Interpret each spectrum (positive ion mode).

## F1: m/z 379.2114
163.0740 ... 18 "C10H11O2+" / 167.0323 ... 21 "C8H7O4+" / 175.0747 ... 26 "C11H11O2+" / 179.0716 ... 23 / 181.0115 ... 20 "C8H5O5+ loss of C13H26O"
191.0692 ... 53 "C11H11O3+ loss of C10H20O3" / 193.0835 ... 18 "C11H13O3+ loss of C10H18O3" / 203.0712 ... 29 / 209.0798 ... 72 "C11H13O4+ loss of C10H18O2" / 211.0942 ... 17 "C11H15O4+ loss of C10H16O2"
217.0852 ... 76 "C13H13O3+ loss of C8H18O3" / 221.0803 ... 56 "C12H13O4+ loss of C9H18O2" / 223.0959 ... 27 "C12H15O4+ loss of C9H16O2" / 231.0634 ... 17 / 235.0961 ... 100 "C13H15O4+ loss of C8H16O2"
237.0746 ... 38 "C12H13O5+ loss of C9H18O" / 239.0901 ... 16 "C12H15O5+ loss of C9H16O" / 253.0685 ... 16 "C12H13O6+ loss of C9H18" / 259.1329 ... 27 "C16H19O3+ loss of C5H12O3" / 269.1153 ... 27
271.1324 ... 22 / 275.1261 ... 34 "C16H19O4+ loss of C5H12O2" / 287.1269 ... 95 / 289.1431 ... 25 "C17H21O4+ loss of C4H10O2" / 291.1582 ... 40 "C17H23O4+ loss of C4H8O2"
293.1378 ... 40 "C16H21O5+ loss of C5H10O" / 305.1361 ... 47 "C17H21O5+ loss of C4H10O" / 307.1546 ... 22 "C17H23O5+ loss of C4H8O"
ID: Ion C21H31O6+, likely [M+H]+ of C21H30O6; structure open. Estimated probability 0.94. RT 428 s.

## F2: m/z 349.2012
151.0386 ... 3 / 165.0166 ... 3 / 167.0340 ... 4 / 177.0183 ... 36 "C9H5O4+ loss of C11H24O" / 178.0216 ... 3
189.0566 ... 1 / 193.0492 ... 4 / 195.0289 ... 31 "C9H7O5+ loss of C11H22" / 196.0333 ... 2 / 201.0537 ... 1
207.0659 ... 13 "C11H11O4+ loss of C9H18O" / 207.1010 ... 3 / 208.0676 ... 2 / 219.0649 ... 100 "C12H11O4+ loss of C8H18O" / 220.0685 ... 11
221.0775 ... 4 / 223.0936 ... 2 / 225.0755 ... 9 "C11H13O5+ loss of C9H16" / 226.0801 ... 2 / 231.0651 ... 7
232.0668 ... 2 / 233.0804 ... 16 "C13H13O4+ loss of C7H16O" / 249.1100 ... 2 / 273.1095 ... 4 / 275.1278 ... 33 "C16H19O4+ loss of C4H10O"
276.1309 ... 5 / 281.1385 ... 3 / 293.1407 ... 3
ID: Ion C20H29O5+, likely [M+H]+ of C20H28O5; structure open. Estimated probability 0.97. RT 443 s.
Chance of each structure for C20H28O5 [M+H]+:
  9% CC(C)=CCc1c(O)c(CC=C(C)C)c(O)c(C(=O)CC(C)O)c1O (in silico)
  4% CC(C)=CCc1c(O)c2c(c(C(=O)C(C)C)c1O)OC(C(C)(C)O)C2
  87% none of these

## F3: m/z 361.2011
163.0379 ... 6 "C9H7O3+ loss of C12H22O2" / 175.0757 ... 5 "C11H11O2+ loss of C10H18O3" / 205.0850 ... 6 "C12H13O3+ loss of C9H16O2" / 217.0848 ... 44 "C13H13O3+ loss of C8H16O2" / 219.0643 ... 6 "C12H11O4+ loss of C9H18O"
219.1031 ... 10 / 221.0806 ... 9 "C12H13O4+ loss of C9H16O" / 223.0952 ... 11 "C12H15O4+ loss of C9H14O" / 229.0857 ... 5 "C14H13O3+ loss of C7H16O2" / 231.0659 ... 6 "C13H11O4+ loss of C8H18O"
235.0956 ... 42 "C13H15O4+ loss of C8H14O" / 237.0728 ... 5 "C12H13O5+ loss of C9H16" / 239.0888 ... 8 "C12H15O5+ loss of C9H14" / 259.1330 ... 5 "C16H19O3+ loss of C5H10O2" / 269.1158 ... 7
271.1318 ... 15 "C17H19O3+ loss of C4H10O2" / 272.1044 ... 15 / 275.1280 ... 10 "C16H19O4+ loss of C5H10O" / 279.1209 ... 14 "C15H19O5+ loss of C6H10" / 287.1291 ... 68
288.1327 ... 9 / 289.1415 ... 27 "C17H21O4+ loss of C4H8O" / 291.1551 ... 8 / 293.1367 ... 18 "C16H21O5+ loss of C5H8" / 305.1387 ... 100 "C17H21O5+ loss of C4H8"
306.1418 ... 18 / 307.1527 ... 22 "C17H23O5+ loss of C4H6" / 361.1981 ... 6 "C21H29O5+ (precursor)"
ID: The ion is C21H29O5+. Estimated probability 0.99. RT 446 s.

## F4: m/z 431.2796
151.0392 ... 3 / 163.0386 ... 3 / 175.0383 ... 9 "C10H7O3+" / 175.0748 ... 11 "C11H11O2+" / 177.0165 ... 3
199.0753 ... 4 "C13H11O2+" / 205.0857 ... 5 "C12H13O3+" / 207.1024 ... 3 / 217.0853 ... 99 "C13H13O3+" / 218.0887 ... 14
219.1001 ... 13 "C13H15O3+" / 229.0855 ... 9 "C14H13O3+" / 229.1221 ... 6 "C15H17O2+" / 233.0801 ... 22 "C13H13O4+ loss of C13H26O" / 234.0831 ... 4
235.0957 ... 36 "C13H15O4+ loss of C13H24O" / 236.0996 ... 6 / 243.1362 ... 3 / 253.1215 ... 7 / 271.1323 ... 45 "C17H19O3+ loss of C9H20O2"
272.1356 ... 9 / 273.1477 ... 21 "C17H21O3+ loss of C9H18O2" / 274.1520 ... 4 / 289.1428 ... 100 "C17H21O4+ loss of C9H18O" / 290.1463 ... 19
291.1578 ... 17 "C17H23O4+ loss of C9H16O" / 292.1616 ... 4 / 307.1526 ... 3
ID: Ion C26H39O5+, likely [M+H]+ of C26H38O5; structure open. Estimated probability 0.94. RT 465 s.

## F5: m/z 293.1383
81.0332 ... 2 / 109.0287 ... 7 "C6H5O2+ loss of C10H16O3" / 149.0228 ... 6 "C8H5O3+ loss of C8H16O2" / 151.0375 ... 3 / 167.0317 ... 1
175.0394 ... 2 / 177.0175 ... 100 "C9H5O4+ loss of C7H16O" / 178.0214 ... 8 / 193.0493 ... 3 / 195.0281 ... 60 "C9H7O5+ loss of C7H14"
196.0320 ... 6 / 201.0555 ... 2 / 219.0647 ... 70 "C12H11O4+ loss of C4H10O" / 220.0686 ... 9 / 233.0804 ... 5 "C13H13O4+ loss of C3H8O"
275.1267 ... 5 "C16H19O4+ loss of H2O"
ID: The ion is C16H21O5+. Estimated probability 1.00. RT 443 s.

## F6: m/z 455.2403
233.0397 ... 7 "C10H10NaO5+" / 234.0474 ... 6 / 245.0822 ... 5 / 260.0659 ... 7 / 271.1288 ... 6 "C15H20NaO3+ loss of C10H16O3"
285.1081 ... 24 "C15H18NaO4+ loss of C10H18O2" / 289.1067 ... 22 "C16H17O5+ loss of C9H19NaO" / 301.1048 ... 6 / 311.1270 ... 8 / 313.1401 ... 9
315.1201 ... 9 / 316.1326 ... 5 / 317.0991 ... 55 / 318.1025 ... 20 / 325.1383 ... 8 "C18H22NaO4+ loss of C7H14O2"
329.1335 ... 6 "C17H22NaO5+ loss of C8H14O" / 353.1655 ... 6 / 369.1683 ... 15 / 371.1825 ... 8 / 384.1885 ... 6
386.1713 ... 6 / 387.1794 ... 26 / 388.1826 ... 9 / 411.2532 ... 7 / 419.2225 ... 6
437.2283 ... 26 "C25H34NaO5+ loss of H2O" / 438.2304 ... 10 / 455.2406 ... 100 "C25H36NaO6+ (precursor)"
ID: Ion C25H36NaO6+, likely [M+Na]+ of C25H36O6; structure open. Estimated probability 0.94. RT 469 s.

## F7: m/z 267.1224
91.0535 ... 2 / 109.0283 ... 1 / 109.0459 ... 1 / 109.0643 ... 6 "C7H9O+ loss of C7H10O4" / 119.0487 ... 4 "C8H7O+ loss of C6H12O4"
123.0425 ... 2 / 137.0602 ... 5 "C8H9O2+ loss of C6H10O3" / 147.0438 ... 9 "C9H7O2+ loss of C5H12O3" / 148.0476 ... 2 / 151.0382 ... 2
165.0541 ... 7 "C9H9O3+ loss of C5H10O2" / 169.0487 ... 4 "C8H9O4+ loss of C6H10O" / 175.0385 ... 15 / 176.0436 ... 2 / 183.0651 ... 4 "C9H11O4+ loss of C5H8O"
193.0487 ... 100 "C10H9O4+ loss of C4H10O" / 194.0527 ... 10 / 211.0596 ... 46 "C10H11O5+ loss of C4H8" / 212.0634 ... 4 / 213.0639 ... 1
ID: Ion C14H19O5+, likely [M+H]+ of C14H18O5; structure open. Estimated probability 0.98. RT 436 s.

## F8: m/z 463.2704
175.1108 ... 37 "C12H15O+" / 189.1287 ... 19 / 217.1218 ... 23 "C14H17O2+" / 229.1208 ... 22 "C15H17O2+" / 231.1373 ... 21 "C15H19O2+"
247.1307 ... 72 "C15H19O3+" / 249.1475 ... 27 "C15H21O3+" / 257.1144 ... 20 "C16H17O3+" / 259.1323 ... 31 "C16H19O3+" / 271.1334 ... 23 "C17H19O3+ loss of C9H20O4"
273.1483 ... 29 "C17H21O3+ loss of C9H18O4" / 275.1275 ... 36 "C16H19O4+ loss of C10H20O3" / 287.1273 ... 27 "C17H19O4+ loss of C9H20O3" / 289.1437 ... 71 "C17H21O4+ loss of C9H18O3" / 301.1793 ... 29 "C19H25O3+ loss of C7H14O4"
305.1382 ... 20 "C17H21O5+ loss of C9H18O2" / 307.1533 ... 39 "C17H23O5+ loss of C9H16O2" / 315.1949 ... 60 "C20H27O3+ loss of C6H12O4" / 325.1795 ... 25 / 341.1765 ... 28
343.1888 ... 53 "C21H27O4+ loss of C5H12O3" / 357.2047 ... 56 "C22H29O4+ loss of C4H10O3" / 359.1859 ... 65 "C21H27O5+ loss of C5H12O2" / 361.2007 ... 39 "C21H29O5+ loss of C5H10O2" / 427.2496 ... 60
428.2514 ... 20 / 445.2580 ... 100 "C26H37O6+ loss of H2O" / 446.2625 ... 37
ID: Ion C26H39O7+, likely [M+H]+ of C26H38O7; structure open. Estimated probability 0.96. RT 440 s.

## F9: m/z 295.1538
119.0490 ... 2 / 119.0850 ... 2 / 129.0691 ... 2 / 141.0175 ... 2 / 147.0804 ... 6 "C10H11O+ loss of C6H12O4"
151.0382 ... 3 / 155.0329 ... 2 / 157.0647 ... 2 / 161.0584 ... 2 / 165.0906 ... 2
167.0333 ... 3 / 169.0490 ... 4 / 175.0748 ... 14 "C11H11O2+ loss of C5H12O3" / 179.0332 ... 31 "C9H7O4+ loss of C7H16O" / 179.0698 ... 15 "C10H11O3+ loss of C6H12O2"
180.0356 ... 3 / 180.0743 ... 2 / 183.0282 ... 10 "C8H7O5+ loss of C8H16" / 185.0592 ... 2 / 193.0851 ... 4
197.0437 ... 4 "C9H9O5+ loss of C7H14" / 203.0693 ... 21 / 204.0735 ... 2 / 206.0568 ... 5 / 221.0803 ... 100 "C12H13O4+ loss of C4H10O"
222.0837 ... 12 / 239.0909 ... 93 "C12H15O5+ loss of C4H8" / 240.0938 ... 10
ID: Ion C16H23O5+, likely [M+H]+ of C16H22O5; structure open. Estimated probability 0.99. RT 473 s.

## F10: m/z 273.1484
107.0825 ... 4 / 117.0694 ... 8 "C9H9+ loss of C8H12O3" / 131.0846 ... 3 / 133.1033 ... 3 / 135.0440 ... 5 "C8H7O2+ loss of C9H14O"
135.0762 ... 8 / 137.0183 ... 5 / 143.0818 ... 6 / 145.0677 ... 4 / 147.0429 ... 7 "C9H7O2+ loss of C8H14O"
147.0787 ... 6 "C10H11O+ loss of C7H10O2" / 149.0942 ... 4 / 161.0948 ... 6 "C11H13O+ loss of C6H8O2" / 163.0385 ... 17 "C9H7O3+ loss of C8H14" / 163.0756 ... 6 "C10H11O2+ loss of C7H10O"
171.0811 ... 6 / 175.0380 ... 68 "C10H7O3+ loss of C7H14" / 175.0741 ... 53 "C11H11O2+ loss of C6H10O" / 176.0410 ... 6 / 176.0789 ... 5
177.0462 ... 4 / 181.0466 ... 3 / 189.0903 ... 4 "C12H13O2+ loss of C5H8O" / 199.0737 ... 14 "C13H11O2+ loss of C4H10O" / 217.0841 ... 100 "C13H13O3+ loss of C4H8"
218.0892 ... 6 / 219.1001 ... 15 "C13H15O3+ loss of C4H6" / 273.1479 ... 5 "C17H21O3+ (precursor)"
ID: The ion is C17H21O3+. Estimated probability 1.00. RT 466 s.

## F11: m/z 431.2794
163.0377 ... 4 / 175.0384 ... 6 "C10H7O3+" / 175.0748 ... 8 "C11H11O2+" / 177.0174 ... 7 "C9H5O4+" / 195.0281 ... 4 "C9H7O5+"
205.0854 ... 4 / 207.1002 ... 3 / 217.0852 ... 69 "C13H13O3+" / 218.0889 ... 10 / 219.1006 ... 16 "C13H15O3+"
220.1047 ... 3 / 221.0799 ... 6 "C12H13O4+" / 229.0851 ... 6 "C14H13O3+" / 229.1213 ... 4 / 233.0800 ... 50 "C13H13O4+ loss of C13H26O"
234.0831 ... 7 / 235.0955 ... 27 "C13H15O4+ loss of C13H24O" / 236.1001 ... 3 / 253.1214 ... 4 / 271.1324 ... 32 "C17H19O3+ loss of C9H20O2"
272.1349 ... 6 / 273.1476 ... 17 "C17H21O3+ loss of C9H18O2" / 274.1509 ... 4 / 287.1269 ... 3 / 289.1431 ... 100 "C17H21O4+ loss of C9H18O"
290.1463 ... 19 / 291.1580 ... 14 "C17H23O4+ loss of C9H16O" / 307.1534 ... 4
ID: Ion C26H39O5+, likely [M+H]+ of C26H38O5; structure open. Estimated probability 0.94. RT 464 s.

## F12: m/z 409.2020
98.9824 ... 3 / 107.0488 ... 12 "C7H7O+" / 109.0284 ... 4 "C6H5O2+" / 121.0644 ... 10 "C8H9O+" / 155.0101 ... 9
165.0175 ... 28 "C8H5O4+" / 166.0229 ... 3 / 177.0174 ... 100 "C9H5O4+" / 178.0192 ... 7 / 183.0260 ... 6
193.0489 ... 7 / 195.0280 ... 72 "C9H7O5+" / 196.0314 ... 9 / 205.0481 ... 3 / 231.0653 ... 4
233.0803 ... 68 "C13H13O4+ loss of C12H16O" / 234.0856 ... 9 / 251.0932 ... 5 / 285.0737 ... 5 / 287.1316 ... 4
297.0756 ... 64 "C17H13O5+ loss of C8H16" / 298.0811 ... 9 / 299.0904 ... 5 / 313.2713 ... 9 / 325.1045 ... 4
353.1355 ... 10 / 354.1403 ... 4 / 355.1528 ... 4
ID: [M+H]+ of C25H28O5. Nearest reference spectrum 6,8-Diprenylnaringenin, c1cc(C2CC(=O)c3c(O)c(CC=C(C)C)c(O)c(CC=C(C)C)c3O2)ccc1O; the fit is partial, so an isomer is as likely. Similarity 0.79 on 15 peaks. RT 447 s.

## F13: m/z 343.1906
165.0166 ... 15 "C8H5O4+ loss of C13H22" / 173.0970 ... 3 / 175.0752 ... 4 / 191.0719 ... 4 / 203.0721 ... 8
215.0678 ... 3 / 215.1078 ... 6 / 217.0851 ... 7 "C13H13O3+ loss of C8H14O" / 220.0964 ... 3 / 221.0467 ... 3
221.0805 ... 17 "C12H13O4+ loss of C9H14" / 231.0656 ... 6 "C13H11O4+ loss of C8H16" / 241.1204 ... 3 / 243.0974 ... 5 / 245.1020 ... 3
254.0894 ... 9 / 259.1351 ... 4 / 261.1102 ... 15 "C15H17O4+ loss of C6H10" / 269.1162 ... 100 "C17H17O3+ loss of C4H10O" / 270.1205 ... 22
278.1452 ... 5 / 279.1251 ... 7 / 287.1267 ... 82 "C17H19O4+ loss of C4H8" / 288.1301 ... 13 / 289.1393 ... 4
343.1917 ... 3 "C21H27O4+ (precursor)"
ID: The ion is C21H27O4+. Estimated probability 0.99. RT 448 s.

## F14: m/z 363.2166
135.0797 ... 4 / 151.0373 ... 8 "C8H7O3+" / 163.0375 ... 4 "C9H7O3+" / 175.0377 ... 13 "C10H7O3+ loss of C11H24O2" / 175.0750 ... 13 "C11H11O2+ loss of C10H20O3"
189.0895 ... 5 "C12H13O2+ loss of C9H18O3" / 193.0479 ... 6 "C10H9O4+ loss of C11H22O" / 199.0741 ... 5 "C13H11O2+ loss of C8H20O3" / 205.0840 ... 12 "C12H13O3+ loss of C9H18O2" / 209.0816 ... 4 "C11H13O4+ loss of C10H18O"
217.0854 ... 78 "C13H13O3+ loss of C8H18O2" / 218.0884 ... 10 / 219.1003 ... 5 "C13H15O3+ loss of C8H16O2" / 223.0954 ... 29 "C12H15O4+ loss of C9H16O" / 229.0862 ... 9
229.1216 ... 6 "C15H17O2+ loss of C6H14O3" / 231.1031 ... 4 / 233.0795 ... 5 "C13H13O4+ loss of C8H18O" / 235.0957 ... 100 "C13H15O4+ loss of C8H16O" / 236.0997 ... 13
243.1383 ... 5 "C16H19O2+ loss of C5H12O3" / 253.1228 ... 4 / 271.1324 ... 30 / 272.1360 ... 6 / 289.1434 ... 50 "C17H21O4+ loss of C4H10O"
290.1460 ... 7 / 307.1531 ... 100 "C17H23O5+ loss of C4H8" / 308.1564 ... 15
ID: Ion C21H31O5+, likely [M+H]+ of C21H30O5; structure open. Estimated probability 0.92. RT 439 s.
Chance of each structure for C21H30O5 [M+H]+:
  13% CC(C)=CCc1c(O)c2c(c(C(=O)CC(C)C)c1O)OC(C(C)(C)O)C2
  6% CCC(C)C(=O)c1c(O)c(CC=C(C)C)c(O)c(CC2OC2(C)C)c1O
  5% CCC(C)C(=O)c1c(O)c(CC=C(C)C)c(O)c2c1OC(C)(C)C(O)C2 (in silico)
  76% none of these

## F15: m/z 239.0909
91.0542 ... 10 "C7H7+ loss of C5H8O5" / 119.0850 ... 15 "C9H11+ loss of C3H4O5" / 123.0430 ... 11 "C7H7O2+ loss of C5H8O3" / 128.0613 ... 8 / 129.0691 ... 27 "C10H9+ loss of C2H6O5"
133.0286 ... 8 "C8H5O2+ loss of C4H10O3" / 133.0639 ... 8 "C9H9O+ loss of C3H6O4" / 139.0386 ... 10 "C7H7O3+ loss of C5H8O2" / 141.0171 ... 10 "C6H5O4+ loss of C6H10O" / 147.0795 ... 30 "C10H11O+ loss of C2H4O4"
151.0385 ... 28 "C8H7O3+ loss of C4H8O2" / 155.0333 ... 9 "C7H7O4+ loss of C5H8O" / 157.0645 ... 15 "C11H9O+ loss of CH6O4" / 160.0515 ... 11 / 161.0230 ... 11 "C9H5O3+ loss of C3H10O2"
161.0587 ... 13 "C10H9O2+ loss of C2H6O3" / 167.0331 ... 13 "C8H7O4+ loss of C4H8O" / 169.0482 ... 9 "C8H9O4+ loss of C4H6O" / 175.0746 ... 46 "C11H11O2+ loss of CH2O2 + H2O" / 179.0335 ... 100 "C9H7O4+ loss of C3H8O"
179.0701 ... 25 "C10H11O3+ loss of C2H4O2" / 180.0380 ... 9 / 183.0284 ... 22 "C8H7O5+ loss of C4H8" / 185.0589 ... 7 "C12H9O2+ loss of 3 H2O" / 203.0697 ... 52 "C12H11O3+ loss of 2 H2O"
206.0570 ... 41 / 221.0805 ... 62 "C12H13O4+ loss of H2O" / 239.0907 ... 7 "C12H15O5+ (precursor)"
ID: The ion is C12H15O5+. Estimated probability 1.00. RT 476 s.

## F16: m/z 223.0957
83.0117 ... 3 / 121.0282 ... 4 / 139.0390 ... 19 "C7H7O3+ loss of C5H8O" / 149.0239 ... 3 / 167.0325 ... 100 "C8H7O4+ loss of C4H8"
168.0372 ... 11
ID: Ion C12H15O4+, likely [M+H]+ of C12H14O4; structure open. Estimated probability 0.96. RT 429 s.

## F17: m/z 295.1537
119.0483 ... 2 / 119.0847 ... 2 / 129.0692 ... 3 / 141.0178 ... 2 / 147.0797 ... 6 "C10H11O+ loss of C6H12O4"
151.0385 ... 4 / 155.0334 ... 2 / 157.0638 ... 3 / 161.0588 ... 3 / 165.0905 ... 2
167.0334 ... 3 / 169.0491 ... 5 "C8H9O4+ loss of C8H14O" / 175.0748 ... 14 "C11H11O2+ loss of C5H12O3" / 179.0335 ... 33 "C9H7O4+ loss of C7H16O" / 179.0700 ... 15 "C10H11O3+ loss of C6H12O2"
180.0370 ... 3 / 180.0735 ... 1 / 183.0283 ... 11 "C8H7O5+ loss of C8H16" / 185.0595 ... 2 / 193.0859 ... 4
197.0441 ... 5 "C9H9O5+ loss of C7H14" / 203.0699 ... 21 / 204.0729 ... 3 / 206.0570 ... 6 / 221.0804 ... 100 "C12H13O4+ loss of C4H10O"
222.0838 ... 11 / 239.0909 ... 82 "C12H15O5+ loss of C4H8" / 240.0942 ... 10
ID: Ion C16H23O5+, likely [M+H]+ of C16H22O5; structure open. Estimated probability 0.99. RT 475 s.

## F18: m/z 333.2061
121.0645 ... 7 "C8H9O+" / 135.0807 ... 6 "C9H11O+ loss of C11H18O3" / 149.0588 ... 9 "C9H9O2+ loss of C11H20O2" / 163.0729 ... 25 / 164.0761 ... 3
173.0562 ... 5 / 191.0696 ... 100 "C11H11O3+ loss of C9H18O" / 192.0756 ... 5 / 193.0700 ... 3 / 209.0800 ... 57 "C11H13O4+ loss of C9H16"
210.0828 ... 5 / 242.1020 ... 2 / 257.1169 ... 3 / 275.1270 ... 4
ID: Ion C20H29O4+, likely [M+H]+ of C20H28O4; structure open. Estimated probability 0.98. RT 466 s.
Chance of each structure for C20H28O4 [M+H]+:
  18% CC(C)=CCC1Cc2c(cc(O)c(C(=O)C(C)C)c2O)OC1(C)C
  4% CCCc1cc(O)c(CC=C(C)CCC=C(C)C)c(O)c1C(=O)O
  3% CC(C)=CCCC(C)=CCc1c(O)cc(O)c(C(=O)C(C)C)c1O
  75% none of these

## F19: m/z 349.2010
151.0379 ... 5 "C8H7O3+ loss of C12H22O2" / 165.0180 ... 3 / 177.0178 ... 35 "C9H5O4+ loss of C11H24O" / 178.0212 ... 3 / 193.0496 ... 4
195.0280 ... 24 "C9H7O5+ loss of C11H22" / 196.0317 ... 2 / 201.0529 ... 1 / 207.0642 ... 5 "C11H11O4+ loss of C9H18O" / 207.1019 ... 4
219.0645 ... 100 "C12H11O4+ loss of C8H18O" / 220.0676 ... 11 / 221.0748 ... 2 / 231.0640 ... 5 / 233.0804 ... 13 "C13H13O4+ loss of C7H16O"
234.0833 ... 2 / 249.1113 ... 2 / 273.1107 ... 4 / 274.1125 ... 1 / 275.1274 ... 36 "C16H19O4+ loss of C4H10O"
276.1313 ... 5 / 293.1387 ... 2
ID: Ion C20H29O5+, likely [M+H]+ of C20H28O5; structure open. Estimated probability 0.97. RT 441 s.
Chance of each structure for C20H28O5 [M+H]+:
  9% CC(C)=CCc1c(O)c(CC=C(C)C)c(O)c(C(=O)CC(C)O)c1O (in silico)
  4% CC(C)=CCc1c(O)c2c(c(C(=O)C(C)C)c1O)OC(C(C)(C)O)C2
  87% none of these

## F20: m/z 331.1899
123.0812 ... 5 "C8H11O+" / 149.0586 ... 9 "C9H9O2+ loss of C11H18O2" / 159.0784 ... 5 "C11H11O+ loss of C9H16O3" / 163.0776 ... 6 / 167.0331 ... 5 "C8H7O4+ loss of C12H20"
187.0733 ... 8 "C12H11O2+ loss of C8H16O2" / 187.1127 ... 22 / 201.1276 ... 17 "C14H17O+ loss of C6H10O3" / 209.0808 ... 15 "C11H13O4+ loss of C9H14" / 211.1068 ... 6
214.0950 ... 7 / 215.0711 ... 9 "C13H11O3+ loss of C7H16O" / 215.1095 ... 13 / 217.0857 ... 13 "C13H13O3+ loss of C7H14O" / 219.0676 ... 6
229.1220 ... 36 "C15H17O2+ loss of C5H10O2" / 239.1030 ... 10 / 241.1144 ... 4 / 257.1164 ... 100 "C16H17O3+ loss of C4H10O" / 258.1158 ... 12
275.1260 ... 80 "C16H19O4+ loss of C4H8" / 276.1304 ... 14
ID: Ion C20H27O4+, likely [M+H]+ of C20H26O4; structure open. Estimated probability 0.70. RT 454 s.

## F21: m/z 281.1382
105.0698 ... 2 / 123.0807 ... 4 / 133.0634 ... 6 "C9H9O+ loss of C6H12O4" / 137.0576 ... 2 / 147.0444 ... 1
151.0759 ... 4 / 161.0587 ... 11 "C10H9O2+ loss of C5H12O3" / 162.0631 ... 1 / 164.0457 ... 2 / 165.0546 ... 6 "C9H9O3+ loss of C6H12O2"
169.0478 ... 3 / 179.0705 ... 5 "C10H11O3+ loss of C5H10O2" / 180.0734 ... 1 / 183.0269 ... 3 / 189.0543 ... 17
190.0567 ... 2 / 192.0405 ... 2 / 197.0798 ... 1 / 207.0647 ... 100 "C11H11O4+ loss of C4H10O" / 208.0688 ... 10
209.0703 ... 2 / 225.0748 ... 38 "C11H13O5+ loss of C4H8" / 226.0808 ... 5
ID: Ion C15H21O5+, likely [M+H]+ of C15H20O5; structure open. Estimated probability 0.97. RT 457 s.

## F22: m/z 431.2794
151.0383 ... 3 / 163.0382 ... 3 / 175.0390 ... 4 / 175.0749 ... 3 / 205.0857 ... 5
217.0853 ... 44 "C13H13O3+" / 218.0885 ... 6 / 219.1001 ... 4 / 223.0959 ... 14 "C12H15O4+" / 224.0996 ... 2
229.0854 ... 2 / 231.1013 ... 2 "C14H15O3+" / 233.0800 ... 2 / 235.0957 ... 62 "C13H15O4+ loss of C13H24O" / 236.0992 ... 10
247.0966 ... 2 / 249.1120 ... 2 "C14H17O4+ loss of C12H22O" / 271.1322 ... 14 / 272.1355 ... 3 / 273.1473 ... 7 "C17H21O3+ loss of C9H18O2"
277.1432 ... 2 / 289.1428 ... 37 "C17H21O4+ loss of C9H18O" / 290.1458 ... 7 / 291.1577 ... 8 / 307.1536 ... 100 "C17H23O5+ loss of C9H16"
308.1569 ... 20 / 309.1598 ... 2 / 361.2003 ... 2 "C21H29O5+ loss of C5H10"
ID: Level 3: related to the [M+H]+ ion of a known compound, CCC(C)C(=O)C1C(=O)C(C)=C2OC(C(C)(O)CCC=C(C)C)CC2(CC=C(C)C)C1=O, with -CH2 (-14.0157 Da). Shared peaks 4, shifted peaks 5. Formula C26H38O5, [M+H]+. The formula is firmer than the structure. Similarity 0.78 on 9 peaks. RT 478 s.

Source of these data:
Source given for the study: food metagenome
Acquired on: maXis
Material: Grain_mixtures_zoo_foods_other_plant
Setting: solid material, frozen
Extract: ethanol-water (19:1)
Method: C18 reverse phase UHPLC, ESI positive, Bruker maXis impact HD
Food category: food_source_plant
Data set: GFOP - Food - Beverage - Data set 1
Repository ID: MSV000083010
